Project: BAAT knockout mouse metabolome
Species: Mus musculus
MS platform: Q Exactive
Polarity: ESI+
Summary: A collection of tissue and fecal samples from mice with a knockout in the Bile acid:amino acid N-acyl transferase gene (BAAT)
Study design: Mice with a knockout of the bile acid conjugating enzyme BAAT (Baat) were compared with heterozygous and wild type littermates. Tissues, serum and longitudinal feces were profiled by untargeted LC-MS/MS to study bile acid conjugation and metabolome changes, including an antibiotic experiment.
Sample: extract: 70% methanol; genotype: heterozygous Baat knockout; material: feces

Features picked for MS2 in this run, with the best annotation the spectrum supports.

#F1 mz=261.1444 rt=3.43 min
- FAINT, below 5%: 56.0497 [C3H6N+]; 86.0599 [C4H8NO+]; 102.0546 [C4H8NO2+]; 118.0650; 132.0809; 142.0498 [C6H8NO3+]; 170.0599; 170.1172 [C9H16NO2+ loss of C2H5NO3]
- MODERATE, 5-25%: 69.0699; 130.0499 [C5H8NO3+]; 146.0598; 188.0704; 198.1119 [C10H16NO3+ loss of CH5NO2]; 244.1177 [C11H18NO5+ loss of NH3]; 261.1447 [C11H21N2O5+ (precursor)]
- INTENSE, above 25% of base peak: 84.0443 [C4H6NO+]; 86.0963 [C5H12N+]; 132.1018 [C6H14NO2+]
Assignment: C11H20N2O5, seen as [M+H]+. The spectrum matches gamma-Glutamylleucine, CC(C)CC(NC(=O)CCC(N)C(=O)O)C(=O)O (MSI level 2). Isomers are not excluded. Compound class: Organic acids and derivatives > Carboxylic acids and derivatives.

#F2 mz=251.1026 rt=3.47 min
- FAINT, below 5%: 81.0698 [C6H9+]; 84.0804 [C5H10N+]; 86.0961; 105.0333 [C7H5O+]; 106.0648 [C7H8N+]; 120.0810 [C8H10N+]; 147.0910 [C9H11N2+]; 161.0712 [C9H9N2O+ loss of C3H6O3]; 177.0665 [C9H9N2O2+ loss of C3H6O2]
- MODERATE, 5-25%: 133.0757 [C8H9N2+]; 163.0864 [C9H11N2O+ loss of C3H4O3]; 175.0863 [C10H11N2O+ loss of C2H4O3]; 189.0658 [C10H9N2O2+ loss of C2H6O2]; 203.0819 [C11H11N2O2+ loss of CH4O2]; 205.0968 [C11H13N2O2+ loss of CH2O2]
- INTENSE, above 25% of base peak: 207.0761 [C10H11N2O3+ loss of C2H4O]; 233.0919 [C12H13N2O3+ loss of H2O]; 251.1022 [C12H15N2O4+ (precursor)]
Assignment: The ion is C12H15N2O4+. Confidence 1.00.

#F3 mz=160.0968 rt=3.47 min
- FAINT, below 5%: 55.9346; 72.0804; 75.0263; 100.0757; 114.0912; 114.1271; 118.0647; 132.0442; 142.0858; 160.0964 [C7H14NO3+ (precursor)]
- MODERATE, 5-25%: 56.9425; 72.9370; 90.9474; 131.9741
- INTENSE, above 25% of base peak: 57.0700 [C4H9+]; 76.0392 [C2H6NO2+ loss of C5H8O]; 85.0646 [C5H9O+ loss of C2H5NO2]; 113.9635
Assignment: Likely formula C7H13NO3 ([M+H]+, ion C7H14NO3+). Class: Carboxylic acids and derivatives. Confidence 0.99.
Structure candidates for C7H13NO3 [M+H]+, most likely first: Gly-C5:0, CCCCC(=O)NCC(=O)O 30%; Isovalerylglycine, CC(C)CC(=O)NCC(=O)O 15%; 2-methylbutyrylglycine, CCC(C)C(=O)NCC(=O)O 5%; none of these 50%

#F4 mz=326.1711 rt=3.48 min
- FAINT, below 5%: 84.0807 [C5H10N+]; 86.0963; 110.0711; 114.0920; 116.0704 [C5H10NO2+]; 166.0856; 184.0961; 194.0811; 212.0906; 326.1676 [C15H24N3O5+ (precursor)]
- MODERATE, 5-25%: 86.0600 [C4H8NO+]; 114.0547 [C5H8NO2+]; 138.0912 [C8H12NO+]; 183.1126 [C9H15N2O2+]; 211.1077 [C10H15N2O3+]; 213.1232 [C10H17N2O3+]; 309.1439 [C15H21N2O5+ loss of NH3]
- INTENSE, above 25% of base peak: 70.0651 [C4H8N+]
Assignment: Likely formula C15H23N3O5 ([M+H]+, ion C15H24N3O5+). Confidence 0.99.

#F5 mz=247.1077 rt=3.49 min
- FAINT, below 5%: 202.0858 [C12H12NO2+ loss of CH3NO]
- MODERATE, 5-25%: 86.0962; 118.0651 [C8H8N+]; 129.0695 [C10H9+]; 130.0645 [C9H8N+]; 132.0806 [C9H10N+]; 144.0806 [C10H10N+]; 146.0597 [C9H8NO+]; 160.0754 [C10H10NO+ loss of C3H5NO2]; 168.0807 [C12H10N+ loss of CH5NO3]; 170.0596 [C11H8NO+ loss of C2H7NO2]; 174.0909 [C11H12NO+ loss of C2H3NO2]; 184.0755 [C12H10NO+ loss of CH5NO2]; 188.0704 [C11H10NO2+ loss of C2H5NO]; 229.0974 [C13H13N2O2+ loss of H2O]; 247.1066 [C13H15N2O3+ (precursor)]
- INTENSE, above 25% of base peak: 156.0806 [C11H10N+ loss of C2H5NO3]; 230.0811 [C13H12NO3+ loss of NH3]
Assignment: Likely formula C13H14N2O3 ([M+H]+, ion C13H15N2O3+). Confidence 0.93.
Structure candidates for C13H14N2O3 [M+H]+, most likely first: O=C(O)C1Cc2c([nH]c3ccccc23)C(CO)N1 43%; 2-amino-5-(1H-indol-3-yl)-4-oxopentanoic acid, NC(CC(=O)Cc1c[nH]c2ccccc12)C(=O)O 4%; none of these 53%

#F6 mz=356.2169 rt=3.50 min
- FAINT, below 5%: 55.0544; 71.0491; 81.0697; 84.0807; 86.0965; 95.0856; 111.0553; 114.0661 [C4H8N3O+]; 312.2646
- MODERATE, 5-25%: 70.0650 [C4H8N+]; 83.0602 [C4H7N2+]; 93.0445 [C5H5N2+]; 95.0600 [C5H7N2+]; 112.0867 [C5H10N3+]; 156.0766 [C6H10N3O2+]; 310.2115 [C16H28N3O3+ loss of CH2O2]
- INTENSE, above 25% of base peak: 110.0711 [C5H8N3+]; 356.2173 [C17H30N3O5+ (precursor)]
Assignment: Likely formula C17H29N3O5 ([M+H]+, ion C17H30N3O5+). Confidence 0.88.

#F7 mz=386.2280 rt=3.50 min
- FAINT, below 5%: 55.0544; 70.0650; 71.0491; 81.0696; 82.0525; 84.0806; 86.0963; 97.0646; 97.1009; 111.0549; 112.0867 [C5H10N3+]
- MODERATE, 5-25%: 83.0602 [C4H7N2+]; 93.0446 [C5H5N2+]; 95.0602 [C5H7N2+]; 156.0765 [C6H10N3O2+]; 340.2220 [C17H30N3O4+ loss of CH2O2]
- INTENSE, above 25% of base peak: 110.0711 [C5H8N3+]; 386.2274 [C18H32N3O6+ (precursor)]
Assignment: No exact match. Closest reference: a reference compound, CCCCCC(C)NC(Cc1cnc[nH]1)C(=O)O ([M+H]+ 254.1863), shifted by +132.0423 (+C5H8O4). Ion C18H32N3O6+, neutral C18H31N3O6. The formula is firmer than the structure.

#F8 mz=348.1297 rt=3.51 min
- FAINT, below 5%: 72.0806 [C4H10N+]; 86.0964 [C5H12N+]; 95.0489; 120.0808 [C8H10N+]; 133.0515 [C6H5N4+]; 137.0469; 156.0796 [C11H10N+]; 183.0880 [C7H11N4O2+]; 285.1584; 287.7108
- MODERATE, 5-25%: 70.0648 [C4H8N+]; 84.0805 [C5H10N+]; 105.0570 [C7H7N+•]; 244.1077 [C13H14N3O2+]; 303.1690
- INTENSE, above 25% of base peak: 132.0443 [C8H6NO+]; 330.1188 [C15H16N5O4+ loss of H2O]; 348.1285 [C15H18N5O5+ (precursor)]
Assignment: The ion is C15H18N5O5+. This ion alone may not settle the call. Confidence 0.91.

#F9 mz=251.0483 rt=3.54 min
- FAINT, below 5%: 92.0494 [C6H6N+]; 105.0334 [C7H5O+]; 133.0760; 163.0860; 177.0481 [C9H9N2S+ loss of C2H2O3]; 233.0401
- MODERATE, 5-25%: 58.9951 [C2H3S+]; 86.9899 [C3H3OS+]; 130.0286; 164.0159 [C8H6NOS+ loss of C3H5NO2]; 178.0321 [C9H8NOS+ loss of C2H3NO2]; 205.0425 [C10H9N2OS+ loss of CH2O2]; 207.0765 [C10H11N2O3+ loss of CS]; 233.0919
- INTENSE, above 25% of base peak: 88.0392 [C3H6NO2+]; 120.0443 [C7H6NO+]; 147.0551 [C8H7N2O+]; 251.0480 [C11H11N2O3S+ (precursor)]
Assignment: Likely formula C11H10N2O3S ([M+H]+, ion C11H11N2O3S+). Confidence 0.97.
Structure candidates for C11H10N2O3S [M+H]+, most likely first: O=C(O)C1CSC2(N1)C(=O)Nc1ccccc12 26%; O=C(O)C1CSC2Nc3ccccc3C(=O)N21 (in silico) 9%; none of these 65%

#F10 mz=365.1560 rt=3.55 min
- FAINT, below 5%: 56.0495; 69.0695; 72.0805; 83.9984; 86.0361; 120.0443; 120.0810; 129.1022; 137.0470; 347.1214
- MODERATE, 5-25%: 70.0650 [C4H8N+]; 84.0808 [C5H10N+]; 86.0964 [C5H12N+]; 105.0573 [C7H7N+•]; 244.1080 [C13H14N3O2+]; 330.1188 [C15H16N5O4+ loss of H2O + NH3]
- INTENSE, above 25% of base peak: 132.0443 [C8H6NO+]; 348.1292 [C15H18N5O5+ loss of NH3]
Assignment: The ion is C15H21N6O5+. Confidence 0.94.

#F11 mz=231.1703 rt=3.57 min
- FAINT, below 5%: 69.0697 [C5H9+]; 70.0650; 112.0755 [C6H10NO+]; 116.0705 [C5H10NO2+]; 118.0860 [C5H12NO2+]; 138.0628; 185.0994; 213.0949
- MODERATE, 5-25%: 55.0544 [C4H7+]; 56.0496 [C3H6N+]; 132.1016 [C6H14NO2+ loss of C5H9NO]; 168.1380 [C10H18NO+ loss of CH5NO2]
- INTENSE, above 25% of base peak: 72.0807 [C4H10N+]; 86.0963 [C5H12N+]; 100.0755 [C5H10NO+]; 214.0860; 214.1433 [C11H20NO3+ loss of NH3]; 231.1699 [C11H23N2O3+ (precursor)]
Assignment: Likely formula C11H22N2O3 ([M+H]+, ion C11H23N2O3+). Class: Carboxylic acids and derivatives. Confidence 0.96.
Structure candidates for C11H22N2O3 [M+H]+, most likely first: Valylleucine, CC(C)CC(NC(=O)C(N)C(C)C)C(=O)O 15%; ValylIsoleucine, CCC(C)C(NC(=O)C(N)C(C)C)C(=O)O 9%; none of these 76%

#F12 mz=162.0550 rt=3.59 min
- FAINT, below 5%: 89.0384 [C7H5+ loss of C2H3NO2]; 91.0544 [C7H7+ loss of C2HNO2]; 105.0334 [C7H5O+ loss of C2H3NO]; 106.0649 [C7H8N+ loss of C2O2]; 116.0164; 116.9716; 117.9798
- MODERATE, 5-25%: 116.0492 [C8H6N+ loss of CH2O2]; 134.0600 [C8H8NO+ loss of CO]; 144.0442 [C9H6NO+ loss of H2O]
- INTENSE, above 25% of base peak: 162.0547 [C9H8NO2+ (precursor)]
Assignment: Likely formula C9H7NO2 ([M+H]+, ion C9H8NO2+). Class: Quinolines and derivatives. Confidence 0.96.
Structure candidates for C9H7NO2 [M+H]+, most likely first: Quinoline-4,8-diol, Oc1ccnc2c(O)cccc12 6%; quinoline-2,6-diol, Oc1ccc2nc(O)ccc2c1 5%; 1,5-isoquinolinediol, O=c1[nH]ccc2c(O)cccc12 4%; 4,6-Dihydroxyquinoline, O=c1cc[nH]c2ccc(O)cc12 4%; none of these 81%

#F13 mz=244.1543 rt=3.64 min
- FAINT, below 5%: 55.0545; 57.0700; 67.0542; 69.0699; 70.0650; 76.0391; 79.0543; 107.0853; 121.1012; 187.1330
- MODERATE, 5-25%: 95.0854 [C7H11+]; 109.1011 [C8H13+]; 151.1116 [C10H15O+ loss of C2H7NO3]; 169.1223 [C10H17O2+ loss of C2H5NO2]; 244.1526 [C12H22NO4+ (precursor)]
- INTENSE, above 25% of base peak: 81.0698 [C6H9+]; 123.1167 [C9H15+]
Assignment: The ion is C12H22NO4+. Confidence 0.99.

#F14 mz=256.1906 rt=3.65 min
- FAINT, below 5%: 55.0544 [C4H7+]; 67.0542 [C5H7+]; 69.0698 [C5H9+]; 70.0650 [C4H8N+]; 79.0542 [C6H7+]; 81.0697 [C6H9+]; 82.0650 [C5H8N+]; 93.0697 [C7H9+]; 94.0649 [C6H8N+]; 95.0853 [C7H11+]; 96.0805 [C6H10N+]; 108.0806 [C7H10N+]; 122.0966 [C8H12N+]; 192.1016; 238.1076
- MODERATE, 5-25%: 220.1693 [C14H22NO+ loss of 2 H2O]; 238.1797 [C14H24NO2+ loss of H2O]
- INTENSE, above 25% of base peak: 256.1902 [C14H26NO3+ (precursor)]
Assignment: The ion is C14H26NO3+. Confidence 1.00.

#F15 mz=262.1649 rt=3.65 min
- FAINT, below 5%: 79.0541; 84.0442; 189.0739; 208.1337; 217.1260
- MODERATE, 5-25%: 67.0543 [C5H7+]; 69.0698 [C5H9+]; 76.0392 [C2H6NO2+]; 81.0698 [C6H9+]; 95.0853 [C7H11+]; 109.1010 [C8H13+]; 151.1113 [C10H15O+]; 169.1220 [C10H17O2+ loss of C2H7NO3]; 184.1328 [C10H18NO2+ loss of C2H6O3]; 226.1433 [C12H20NO3+ loss of 2 H2O]; 244.1545 [C12H22NO4+ loss of H2O]; 262.1655 [C12H24NO5+ (precursor)]
- INTENSE, above 25% of base peak: 123.1167 [C9H15+]
Assignment: Tentative composition C12H24NO5+. Confidence 0.78.

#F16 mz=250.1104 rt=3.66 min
- FAINT, below 5%: 66.0342; 86.0960; 162.0545; 208.0603; 250.1073
- MODERATE, 5-25%: 69.0698 [C5H9+]; 76.0215 [C2H6NS+]; 99.0438 [C5H7O2+]; 105.0005 [C3H5O2S+]; 118.0319 [C4H8NOS+]; 146.0272 [C5H8NO2S+]
- INTENSE, above 25% of base peak: 122.0269 [C3H8NO2S+]; 164.0373 [C5H10NO3S+ loss of C5H10O]
Assignment: The ion is C10H20NO4S+. Class: Carboxylic acids and derivatives. Confidence 0.98.

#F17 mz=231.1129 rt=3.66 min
- MODERATE, 5-25%: 55.0545; 56.0496 [C3H6N+]; 74.0234 [C2H4NO2+]; 100.0756; 118.0653 [C8H8N+]; 143.0729 [C10H9N+•]; 144.0801 [C10H10N+ loss of C3H5NO2]; 146.0600 [C9H8NO+ loss of C4H7NO]; 154.0649 [C11H8N+ loss of C2H7NO2]; 168.0804 [C12H10N+ loss of CH5NO2]; 188.0703 [C11H10NO2+ loss of C2H5N]; 214.0862 [C13H12NO2+ loss of NH3]; 214.1431
- INTENSE, above 25% of base peak: 72.0807; 86.0963; 130.0650 [C9H8N+]; 158.0962 [C11H12N+ loss of C2H3NO2]; 231.1129 [C13H15N2O2+ (precursor)]
Assignment: [M+H]+ of C13H14N2O2. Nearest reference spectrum Tetrahydroharman-3-carboxylic acid, CC1NC(C(=O)O)Cc2c1[nH]c1ccccc21; the fit is partial, so an isomer is as likely.

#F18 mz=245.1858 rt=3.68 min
- FAINT, below 5%: 70.0650; 79.0542; 81.0698; 82.0729; 84.0806; 114.0661; 114.0913; 132.1018 [C6H14NO2+]; 170.1252; 199.1806; 228.1591
- MODERATE, 5-25%: 69.0699 [C5H9+]; 123.1168 [C9H15+]; 124.1202; 245.1848 [C12H25N2O3+ (precursor)]
- INTENSE, above 25% of base peak: 86.0963 [C5H12N+]
Assignment: Likely formula C12H24N2O3 ([M+H]+, ion C12H25N2O3+). Confidence 0.98.
Structure candidates for C12H24N2O3 [M+H]+, most likely first: 2-(6-aminohexanoylamino)-3-methylpentanoic acid, CCC(C)C(NC(=O)CCCCCN)C(=O)O 15%; 2-(6-aminohexanoylamino)-4-methylpentanoic acid, CC(C)CC(NC(=O)CCCCCN)C(=O)O 11%; Leucylleucine, CC(C)CC(N)C(=O)NC(CC(C)C)C(=O)O 3%; none of these 71%

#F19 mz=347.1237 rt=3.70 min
- MODERATE, 5-25%: 86.0962 [C5H12N+]; 193.0755 [C13H9N2+]; 195.0911 [C13H11N2+]; 206.0835 [C14H10N2+•]; 219.0912 [C15H11N2+]; 221.0709 [C14H9N2O+]; 222.0774 [C14H10N2O+•]; 235.0860 [C15H11N2O+]; 239.0810 [C14H11N2O2+]; 247.0860 [C16H11N2O+]; 265.0958 [C16H13N2O2+ loss of CH6O4]; 283.1072 [C16H15N2O3+ loss of CH2O2 + H2O]; 293.0924 [C17H13N2O3+ loss of 3 H2O]; 301.1177 [C16H17N2O4+ loss of CH2O2]
- INTENSE, above 25% of base peak: 211.0863 [C13H11N2O+]; 311.1021 [C17H15N2O4+ loss of 2 H2O]; 329.1123 [C17H17N2O5+ loss of H2O]; 347.1227 [C17H19N2O6+ (precursor)]
Assignment: Likely formula C17H18N2O6 ([M+H]+, ion C17H19N2O6+). Confidence 0.90.
Structure candidates for C17H18N2O6 [M+H]+, most likely first: O=C(O)c1cc2c([nH]c3ccccc32)c(C(O)CC(O)C(O)CO)n1 (in silico) 18%; none of these 82%

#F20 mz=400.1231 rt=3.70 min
- MODERATE, 5-25%: 60.0446 [C2H6NO+]; 107.0491 [C7H7O+]; 133.0518 [C8H7NO+•]
- INTENSE, above 25% of base peak: 70.0650 [C4H8N+]; 84.0807 [C5H10N+]; 106.0652 [C7H8N+]; 110.0711; 122.0600 [C7H8NO+]; 134.0597 [C8H8NO+]; 136.0392 [C7H6NO2+]; 150.0548 [C8H8NO2+]; 151.0387 [C8H7O3+]; 178.0496 [C9H8NO3+]; 179.0340 [C9H7O4+]; 182.0441 [C8H8NO4+]; 196.0602 [C9H10NO4+]; 220.0605 [C11H10NO4+]; 238.0706 [C11H12NO5+]
Assignment: The ion is C17H22NO10+. Confidence 1.00.
